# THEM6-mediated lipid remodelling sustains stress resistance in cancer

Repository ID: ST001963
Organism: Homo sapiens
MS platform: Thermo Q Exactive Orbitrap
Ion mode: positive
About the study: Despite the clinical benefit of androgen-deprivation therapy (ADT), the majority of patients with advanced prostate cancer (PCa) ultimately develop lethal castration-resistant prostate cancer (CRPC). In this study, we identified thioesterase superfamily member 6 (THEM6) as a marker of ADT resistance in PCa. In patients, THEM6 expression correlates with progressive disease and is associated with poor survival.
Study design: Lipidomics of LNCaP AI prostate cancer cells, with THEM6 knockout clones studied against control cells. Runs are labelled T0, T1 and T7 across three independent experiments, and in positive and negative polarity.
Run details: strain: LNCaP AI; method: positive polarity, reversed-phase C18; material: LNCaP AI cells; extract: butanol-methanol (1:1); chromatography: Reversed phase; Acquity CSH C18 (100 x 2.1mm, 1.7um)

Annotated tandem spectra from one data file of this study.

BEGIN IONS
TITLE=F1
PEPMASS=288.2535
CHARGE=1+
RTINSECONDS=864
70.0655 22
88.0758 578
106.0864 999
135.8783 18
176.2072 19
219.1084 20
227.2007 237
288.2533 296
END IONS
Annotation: [M+H]+ of C16H33NO3: Lauryl diethanolamide, CCCCCCCCCCCC(=O)N(CCO)CCO, or an isomer much like it. Class: Fatty Acyls.
Peaks:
  m/z 88.0758 C4H10NO+
  m/z 106.0864 C4H12NO2+
  m/z 227.2007 C14H27O2+ loss of C2H7NO
  m/z 288.2533 precursor
Structure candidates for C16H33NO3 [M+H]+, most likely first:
  Lauryl diethanolamide, CCCCCCCCCCCC(=O)N(CCO)CCO 0.16
  other 0.84

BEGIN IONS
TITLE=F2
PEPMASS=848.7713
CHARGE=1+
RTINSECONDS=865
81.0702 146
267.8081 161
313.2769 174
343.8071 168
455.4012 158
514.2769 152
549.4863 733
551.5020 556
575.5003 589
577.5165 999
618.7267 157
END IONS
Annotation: [M+NH4]+ of TG 50:2, C53H98O6 (rule-based lipid annotation).
Peaks:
  m/z 81.0702 C6H9+
  m/z 313.2769 C22H35N+•
  m/z 549.4863 C35H65O4+
  m/z 551.5020 C35H67O4+

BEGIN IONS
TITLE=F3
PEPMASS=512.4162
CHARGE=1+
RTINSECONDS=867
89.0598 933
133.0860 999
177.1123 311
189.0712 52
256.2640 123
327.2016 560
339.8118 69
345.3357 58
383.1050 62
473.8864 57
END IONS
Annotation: C26H58NO8+; most likely C26H54O8 as [M+NH4]+. No structure assigned. Class: Organooxygen compounds.
Peaks:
  m/z 89.0598 C4H9O2+
  m/z 133.0860 C6H13O3+
  m/z 177.1123 C8H17O4+
  m/z 256.2640 C16H34NO+
  m/z 327.2016 C14H31O8+
  m/z 345.3357 C21H45O3+
Structure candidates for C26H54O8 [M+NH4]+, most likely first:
  Dodecylheptaglycol, CCCCCCCCCCCCOCCOCCOCCOCCOCCOCCOCCO 0.30
  CCCCCCCCCCC(C)OCCOCCOCCOCCOCCOCCOCCO (in silico) 0.05
  other 0.65

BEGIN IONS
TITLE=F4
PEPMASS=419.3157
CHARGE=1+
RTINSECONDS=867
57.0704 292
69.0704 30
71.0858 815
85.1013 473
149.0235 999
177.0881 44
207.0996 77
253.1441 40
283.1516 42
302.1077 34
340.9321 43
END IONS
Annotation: C26H43O4+ fits the precursor and fragments; [M+H]+ of C26H42O4. Structure not assigned.
Peaks:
  m/z 57.0704 C4H9+
  m/z 71.0858 C5H11+
  m/z 85.1013 C6H13+
  m/z 149.0235 C8H5O3+
  m/z 253.1441 C14H21O4+

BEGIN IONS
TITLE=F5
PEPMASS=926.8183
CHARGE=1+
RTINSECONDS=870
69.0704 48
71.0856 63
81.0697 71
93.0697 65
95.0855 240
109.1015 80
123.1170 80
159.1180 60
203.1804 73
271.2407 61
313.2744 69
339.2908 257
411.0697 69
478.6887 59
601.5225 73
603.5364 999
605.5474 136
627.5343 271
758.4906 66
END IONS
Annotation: Lipid: TG 56:5 (C59H104O6, [M+NH4]+).
Peaks:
  m/z 69.0704 C5H9+
  m/z 71.0856 C5H11+
  m/z 81.0697 C6H9+
  m/z 93.0697 C7H9+
  m/z 95.0855 C7H11+
  m/z 109.1015 C8H13+
  m/z 123.1170 C9H15+
  m/z 159.1180 C12H15+
  m/z 203.1804 C15H23+
  m/z 313.2744 C19H37O3+
  m/z 339.2908 C21H39O3+
  m/z 603.5364 C39H71O4+
  m/z 627.5343 C41H71O4+

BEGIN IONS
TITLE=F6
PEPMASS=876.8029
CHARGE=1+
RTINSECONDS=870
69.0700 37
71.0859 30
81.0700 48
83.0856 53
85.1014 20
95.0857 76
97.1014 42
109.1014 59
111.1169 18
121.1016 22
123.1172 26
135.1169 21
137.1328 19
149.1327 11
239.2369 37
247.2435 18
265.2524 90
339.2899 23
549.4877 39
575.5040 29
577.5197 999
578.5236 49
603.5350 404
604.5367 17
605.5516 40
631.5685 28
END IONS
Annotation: [M+NH4]+ of TG 52:2, C55H102O6 (rule-based lipid annotation).
Peaks:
  m/z 81.0700 C6H9+
  m/z 83.0856 C6H11+
  m/z 95.0857 C7H11+
  m/z 97.1014 C7H13+
  m/z 109.1014 C8H13+
  m/z 265.2524 C18H33O+
  m/z 577.5197 C37H69O4+
  m/z 603.5350 C39H71O4+
  m/z 605.5516 C39H73O4+

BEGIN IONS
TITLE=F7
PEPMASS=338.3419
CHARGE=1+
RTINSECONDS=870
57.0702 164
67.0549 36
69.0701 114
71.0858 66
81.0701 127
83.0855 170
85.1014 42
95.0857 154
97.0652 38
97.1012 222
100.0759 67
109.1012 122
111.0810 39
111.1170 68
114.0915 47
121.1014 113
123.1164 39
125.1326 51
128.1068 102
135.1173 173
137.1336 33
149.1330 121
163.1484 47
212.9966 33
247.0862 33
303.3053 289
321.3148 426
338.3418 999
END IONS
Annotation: C22H44NO+; most likely C22H43NO as [M+H]+. No structure assigned. Class: Fatty Acyls.
Peaks:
  m/z 57.0702 C4H9+
  m/z 67.0549 C5H7+
  m/z 69.0701 C5H9+
  m/z 71.0858 C5H11+
  m/z 81.0701 C6H9+
  m/z 83.0855 C6H11+
  m/z 85.1014 C6H13+
  m/z 95.0857 C7H11+
  m/z 97.0652 C6H9O+
  m/z 97.1012 C7H13+
  m/z 100.0759 C5H10NO+
  m/z 109.1012 C8H13+
  m/z 111.0810 C7H11O+
  m/z 111.1170 C8H15+
  m/z 114.0915 C6H12NO+
  m/z 121.1014 C9H13+
  m/z 123.1164 C9H15+
  m/z 125.1326 C9H17+
  m/z 128.1068 C7H14NO+
  m/z 135.1173 C10H15+
  m/z 137.1336 C10H17+
  m/z 149.1330 C11H17+
  m/z 163.1484 C12H19+
  m/z 303.3053 C22H39+ loss of H2O + NH3
  m/z 321.3148 C22H41O+ loss of NH3
  m/z 338.3418 precursor

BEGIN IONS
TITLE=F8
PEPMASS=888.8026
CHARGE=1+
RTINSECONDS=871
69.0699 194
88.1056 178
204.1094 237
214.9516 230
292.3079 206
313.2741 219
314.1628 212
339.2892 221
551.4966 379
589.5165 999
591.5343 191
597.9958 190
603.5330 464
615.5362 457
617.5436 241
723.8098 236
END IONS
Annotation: Level 3: TG 53:3 | C56H102O6 | [M+NH4]+.
Peaks:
  m/z 69.0699 C5H9+
  m/z 313.2741 C19H37O3+
  m/z 339.2892 C21H39O3+
  m/z 591.5343 C38H71O4+
  m/z 603.5330 C39H71O4+
  m/z 615.5362 C40H71O4+

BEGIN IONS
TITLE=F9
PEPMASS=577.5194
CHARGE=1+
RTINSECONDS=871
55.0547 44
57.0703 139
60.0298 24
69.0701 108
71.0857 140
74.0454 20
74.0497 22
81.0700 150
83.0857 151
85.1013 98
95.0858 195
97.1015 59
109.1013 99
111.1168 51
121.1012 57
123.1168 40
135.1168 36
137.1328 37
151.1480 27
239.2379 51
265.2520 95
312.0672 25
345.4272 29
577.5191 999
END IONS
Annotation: Composition C37H69O4+; not identified further. Class: Glycerolipids.
Peaks:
  m/z 55.0547 C4H7+
  m/z 57.0703 C4H9+
  m/z 69.0701 C5H9+
  m/z 71.0857 C5H11+
  m/z 81.0700 C6H9+
  m/z 83.0857 C6H11+
  m/z 85.1013 C6H13+
  m/z 95.0858 C7H11+
  m/z 97.1015 C7H13+
  m/z 109.1013 C8H13+
  m/z 111.1168 C8H15+
  m/z 121.1012 C9H13+
  m/z 123.1168 C9H15+
  m/z 135.1168 C10H15+
  m/z 137.1328 C10H17+
  m/z 151.1480 C11H19+
  m/z 239.2379 C16H31O+
  m/z 265.2520 C18H33O+
  m/z 577.5191 precursor

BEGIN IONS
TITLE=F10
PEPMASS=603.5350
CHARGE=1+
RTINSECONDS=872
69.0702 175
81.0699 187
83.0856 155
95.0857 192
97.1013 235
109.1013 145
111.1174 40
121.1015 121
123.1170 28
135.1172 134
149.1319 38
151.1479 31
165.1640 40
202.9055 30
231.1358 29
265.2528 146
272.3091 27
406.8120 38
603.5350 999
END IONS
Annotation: Composition C39H71O4+; not identified further. Class: Glycerolipids.
Peaks:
  m/z 69.0702 C5H9+
  m/z 81.0699 C6H9+
  m/z 83.0856 C6H11+
  m/z 95.0857 C7H11+
  m/z 97.1013 C7H13+
  m/z 109.1013 C8H13+
  m/z 111.1174 C8H15+
  m/z 121.1015 C9H13+
  m/z 123.1170 C9H15+
  m/z 135.1172 C10H15+
  m/z 149.1319 C11H17+
  m/z 151.1479 C11H19+
  m/z 165.1640 C12H21+
  m/z 265.2528 C18H33O+
  m/z 603.5350 precursor

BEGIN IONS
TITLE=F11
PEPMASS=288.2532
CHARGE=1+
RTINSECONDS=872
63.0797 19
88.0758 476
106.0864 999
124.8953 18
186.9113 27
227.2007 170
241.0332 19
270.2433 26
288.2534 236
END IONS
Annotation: [M+H]+ of C16H33NO3: Lauryl diethanolamide, CCCCCCCCCCCC(=O)N(CCO)CCO, or an isomer much like it. Class: Fatty Acyls.
Peaks:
  m/z 88.0758 C4H10NO+
  m/z 106.0864 C4H12NO2+
  m/z 227.2007 C14H27O2+ loss of C2H7NO
  m/z 288.2534 precursor
Structure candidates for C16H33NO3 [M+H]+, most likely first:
  Lauryl diethanolamide, CCCCCCCCCCCC(=O)N(CCO)CCO 0.16
  other 0.84

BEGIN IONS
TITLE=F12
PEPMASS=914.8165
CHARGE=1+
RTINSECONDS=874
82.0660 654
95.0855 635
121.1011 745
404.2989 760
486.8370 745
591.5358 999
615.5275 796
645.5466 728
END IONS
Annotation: Composition C58H108NO6+; not identified further. Class: Glycerolipids.
Peaks:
  m/z 95.0855 C7H11+
  m/z 121.1011 C9H13+
  m/z 591.5358 C38H71O4+
  m/z 645.5466 C41H73O5+

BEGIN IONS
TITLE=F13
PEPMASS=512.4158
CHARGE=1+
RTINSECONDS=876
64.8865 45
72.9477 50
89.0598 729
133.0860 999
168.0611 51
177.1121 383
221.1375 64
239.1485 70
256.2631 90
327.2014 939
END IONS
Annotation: C26H58NO8+; most likely C26H54O8 as [M+NH4]+. No structure assigned. Class: Organooxygen compounds.
Peaks:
  m/z 89.0598 C4H9O2+
  m/z 133.0860 C6H13O3+
  m/z 177.1121 C8H17O4+
  m/z 239.1485 C10H23O6+
  m/z 256.2631 C16H34NO+
  m/z 327.2014 C14H31O8+
Structure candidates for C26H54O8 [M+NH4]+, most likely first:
  Dodecylheptaglycol, CCCCCCCCCCCCOCCOCCOCCOCCOCCOCCOCCO 0.30
  CCCCCCCCCCC(C)OCCOCCOCCOCCOCCOCCOCCO (in silico) 0.05
  other 0.65

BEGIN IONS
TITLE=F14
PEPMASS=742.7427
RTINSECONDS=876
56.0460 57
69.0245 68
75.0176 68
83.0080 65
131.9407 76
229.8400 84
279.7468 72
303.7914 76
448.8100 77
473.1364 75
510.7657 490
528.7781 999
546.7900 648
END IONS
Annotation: Unknown.

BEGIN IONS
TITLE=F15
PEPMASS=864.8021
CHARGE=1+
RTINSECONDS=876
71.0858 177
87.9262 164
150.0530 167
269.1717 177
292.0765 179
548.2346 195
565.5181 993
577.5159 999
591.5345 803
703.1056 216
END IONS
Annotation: triacylglycerol; TG 51:1; C54H102O6; [M+NH4]+.
Peaks:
  m/z 71.0858 C5H11+
  m/z 565.5181 C36H69O4+
  m/z 591.5345 C38H71O4+

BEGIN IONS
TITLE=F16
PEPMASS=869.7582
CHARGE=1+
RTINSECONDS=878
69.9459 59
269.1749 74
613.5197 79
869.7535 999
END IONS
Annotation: Ion formula probably C54H102NaO6+.
Peaks:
  m/z 269.1749 C15H25O4+
  m/z 613.5197 C38H70NaO4+
  m/z 869.7535 precursor

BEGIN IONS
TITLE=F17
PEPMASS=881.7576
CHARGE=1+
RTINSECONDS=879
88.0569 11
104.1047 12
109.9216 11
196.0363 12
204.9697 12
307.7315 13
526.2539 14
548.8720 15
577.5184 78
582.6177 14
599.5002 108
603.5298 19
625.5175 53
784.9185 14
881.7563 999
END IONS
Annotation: Ion formula probably C55H102NaO6+.
Peaks:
  m/z 196.0363 C9H8O5+•
  m/z 599.5002 C37H68NaO4+
  m/z 625.5175 C39H70NaO4+
  m/z 881.7563 precursor

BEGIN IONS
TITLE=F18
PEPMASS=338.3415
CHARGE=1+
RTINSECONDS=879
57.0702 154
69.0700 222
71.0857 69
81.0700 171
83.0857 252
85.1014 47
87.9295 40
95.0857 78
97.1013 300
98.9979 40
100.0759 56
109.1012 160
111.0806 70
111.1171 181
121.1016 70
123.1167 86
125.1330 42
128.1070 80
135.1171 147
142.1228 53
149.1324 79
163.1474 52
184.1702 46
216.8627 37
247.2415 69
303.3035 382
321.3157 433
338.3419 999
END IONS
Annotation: C22H44NO+; most likely C22H43NO as [M+H]+. No structure assigned. Class: Fatty Acyls.
Peaks:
  m/z 57.0702 C4H9+
  m/z 69.0700 C5H9+
  m/z 71.0857 C5H11+
  m/z 81.0700 C6H9+
  m/z 83.0857 C6H11+
  m/z 85.1014 C6H13+
  m/z 95.0857 C7H11+
  m/z 97.1013 C7H13+
  m/z 100.0759 C5H10NO+
  m/z 109.1012 C8H13+
  m/z 111.0806 C7H11O+
  m/z 111.1171 C8H15+
  m/z 121.1016 C9H13+
  m/z 123.1167 C9H15+
  m/z 125.1330 C9H17+
  m/z 128.1070 C7H14NO+
  m/z 135.1171 C10H15+
  m/z 142.1228 C8H16NO+
  m/z 149.1324 C11H17+
  m/z 163.1474 C12H19+
  m/z 184.1702 C11H22NO+
  m/z 321.3157 C22H41O+ loss of NH3
  m/z 338.3419 precursor

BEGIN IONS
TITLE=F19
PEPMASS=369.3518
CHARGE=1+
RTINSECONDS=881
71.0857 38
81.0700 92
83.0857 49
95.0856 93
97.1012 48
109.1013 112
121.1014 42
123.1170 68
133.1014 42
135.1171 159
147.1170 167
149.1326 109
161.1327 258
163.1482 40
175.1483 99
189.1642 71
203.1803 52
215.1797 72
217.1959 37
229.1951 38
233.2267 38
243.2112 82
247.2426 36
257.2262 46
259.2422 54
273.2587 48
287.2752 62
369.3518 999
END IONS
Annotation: Composition C27H45+; not identified further. Class: Steroids and steroid derivatives.
Peaks:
  m/z 71.0857 C5H11+
  m/z 81.0700 C6H9+
  m/z 83.0857 C6H11+
  m/z 95.0856 C7H11+
  m/z 97.1012 C7H13+
  m/z 109.1013 C8H13+
  m/z 121.1014 C9H13+
  m/z 123.1170 C9H15+
  m/z 133.1014 C10H13+
  m/z 135.1171 C10H15+
  m/z 147.1170 C11H15+
  m/z 149.1326 C11H17+
  m/z 161.1327 C12H17+
  m/z 163.1482 C12H19+
  m/z 175.1483 C13H19+
  m/z 189.1642 C14H21+
  m/z 203.1803 C15H23+
  m/z 215.1797 C16H23+
  m/z 217.1959 C16H25+
  m/z 229.1951 C17H25+
  m/z 233.2267 C17H29+
  m/z 243.2112 C18H27+
  m/z 247.2426 C18H31+
  m/z 257.2262 C19H29+
  m/z 259.2422 C19H31+
  m/z 273.2587 C20H33+ loss of C7H12
  m/z 369.3518 precursor

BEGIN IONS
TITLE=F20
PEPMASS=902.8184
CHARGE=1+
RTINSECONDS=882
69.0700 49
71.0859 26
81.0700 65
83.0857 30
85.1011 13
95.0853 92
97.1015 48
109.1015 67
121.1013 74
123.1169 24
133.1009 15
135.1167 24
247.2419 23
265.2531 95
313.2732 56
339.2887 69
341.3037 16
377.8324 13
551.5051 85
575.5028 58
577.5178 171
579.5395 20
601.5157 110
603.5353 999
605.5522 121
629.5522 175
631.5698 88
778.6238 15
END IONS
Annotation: [M+NH4]+ of TG 54:3, C57H104O6 (rule-based lipid annotation).
Peaks:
  m/z 69.0700 C5H9+
  m/z 81.0700 C6H9+
  m/z 95.0853 C7H11+
  m/z 97.1015 C7H13+
  m/z 109.1015 C8H13+
  m/z 121.1013 C9H13+
  m/z 265.2531 C18H33O+
  m/z 313.2732 C19H37O3+
  m/z 339.2887 C21H39O3+
  m/z 551.5051 C35H67O4+
  m/z 575.5028 C37H67O4+
  m/z 577.5178 C37H69O4+
  m/z 603.5353 C39H71O4+
  m/z 605.5522 C39H73O4+
  m/z 629.5522 C41H73O4+

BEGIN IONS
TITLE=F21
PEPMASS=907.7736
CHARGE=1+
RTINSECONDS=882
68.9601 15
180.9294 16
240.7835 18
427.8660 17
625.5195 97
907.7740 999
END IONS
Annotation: Ion formula probably C57H104NaO6+.

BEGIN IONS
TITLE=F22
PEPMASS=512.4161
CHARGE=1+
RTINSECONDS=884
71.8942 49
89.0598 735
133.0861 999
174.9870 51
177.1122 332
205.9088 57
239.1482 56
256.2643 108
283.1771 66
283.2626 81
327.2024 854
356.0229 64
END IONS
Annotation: C26H58NO8+; most likely C26H54O8 as [M+NH4]+. No structure assigned. Class: Organooxygen compounds.
Peaks:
  m/z 89.0598 C4H9O2+
  m/z 133.0861 C6H13O3+
  m/z 177.1122 C8H17O4+
  m/z 239.1482 C10H23O6+
  m/z 256.2643 C16H34NO+
  m/z 327.2024 C14H31O8+
Structure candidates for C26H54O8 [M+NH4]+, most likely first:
  Dodecylheptaglycol, CCCCCCCCCCCCOCCOCCOCCOCCOCCOCCOCCO 0.30
  CCCCCCCCCCC(C)OCCOCCOCCOCCOCCOCCOCCO (in silico) 0.05
  other 0.65
